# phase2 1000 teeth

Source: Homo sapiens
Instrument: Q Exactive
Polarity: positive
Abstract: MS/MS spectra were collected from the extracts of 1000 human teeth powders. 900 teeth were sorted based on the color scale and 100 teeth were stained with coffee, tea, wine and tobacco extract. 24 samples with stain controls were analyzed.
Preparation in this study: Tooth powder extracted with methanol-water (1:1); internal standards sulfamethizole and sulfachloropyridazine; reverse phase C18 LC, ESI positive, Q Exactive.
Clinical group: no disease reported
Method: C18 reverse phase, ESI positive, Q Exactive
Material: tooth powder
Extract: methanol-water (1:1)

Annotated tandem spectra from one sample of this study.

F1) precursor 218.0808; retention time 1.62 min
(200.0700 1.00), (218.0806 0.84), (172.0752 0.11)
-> Ion C12H12NO3+, likely [M+H]+ of C12H11NO3; structure open. Estimated probability 0.88.
Peak assignments: 218.0806 = C12H12NO3+ precursor; 200.0700 = C12H10NO2+ loss of H2O; 172.0752 = C11H10NO+ loss of CH2O2

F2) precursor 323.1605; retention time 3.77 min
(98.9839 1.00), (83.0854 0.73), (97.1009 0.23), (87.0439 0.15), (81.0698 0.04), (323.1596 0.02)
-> Ion C14H28O6P+, likely [M+H]+ of C14H27O6P; structure open. Likely class: Organic phosphoric acids and derivatives. Estimated probability 0.97.
Chance of each structure for C14H27O6P [M+H]+: 10-Methacryloyloxydecyl dihydrogen phosphate, C=C(C)C(=O)OCCCCCCCCCCOP(=O)(O)O, p=46%; 10-phosphonooxydecyl but-2-enoate, CC=CC(=O)OCCCCCCCCCCOP(=O)(O)O, p=10%; 2-phosphonooxydecyl 2-methylprop-2-enoate, C=C(C)C(=O)OCC(CCCCCCCC)OP(=O)(O)O, p=3%; none of these, p=41%
Peak assignments: 323.1596 = C14H28O6P+ precursor; 98.9839 = H4O4P+; 97.1009 = C7H13+; 87.0439 = C4H7O2+; 83.0854 = C6H11+; 81.0698 = C6H9+

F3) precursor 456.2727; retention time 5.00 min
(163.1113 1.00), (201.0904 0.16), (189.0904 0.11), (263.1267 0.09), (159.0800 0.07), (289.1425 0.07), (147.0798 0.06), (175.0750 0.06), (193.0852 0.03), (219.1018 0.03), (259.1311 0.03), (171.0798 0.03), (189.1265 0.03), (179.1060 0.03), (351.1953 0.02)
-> The ion is C27H38NO5+. Estimated probability 0.99.
Peak assignments: 289.1425 = C17H21O4+; 263.1267 = C15H19O4+; 201.0904 = C13H13O2+; 189.0904 = C12H13O2+; 175.0750 = C11H11O2+; 163.1113 = C11H15O+; 159.0800 = C11H11O+; 147.0798 = C10H11O+

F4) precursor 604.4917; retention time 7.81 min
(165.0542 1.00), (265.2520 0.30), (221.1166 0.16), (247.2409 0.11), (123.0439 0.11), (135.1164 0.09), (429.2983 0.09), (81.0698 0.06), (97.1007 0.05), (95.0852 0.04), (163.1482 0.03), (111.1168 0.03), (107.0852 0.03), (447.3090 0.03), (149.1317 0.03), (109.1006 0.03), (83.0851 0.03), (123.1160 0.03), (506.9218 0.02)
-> Ion C37H66NO5+, likely [M+NH4]+ of C37H62O5; structure open. Estimated probability 0.96.
Peak assignments: 265.2520 = C18H33O+; 247.2409 = C18H31+; 221.1166 = C13H17O3+; 165.0542 = C9H9O3+; 135.1164 = C10H15+; 123.0439 = C7H7O2+; 97.1007 = C7H13+; 81.0698 = C6H9+
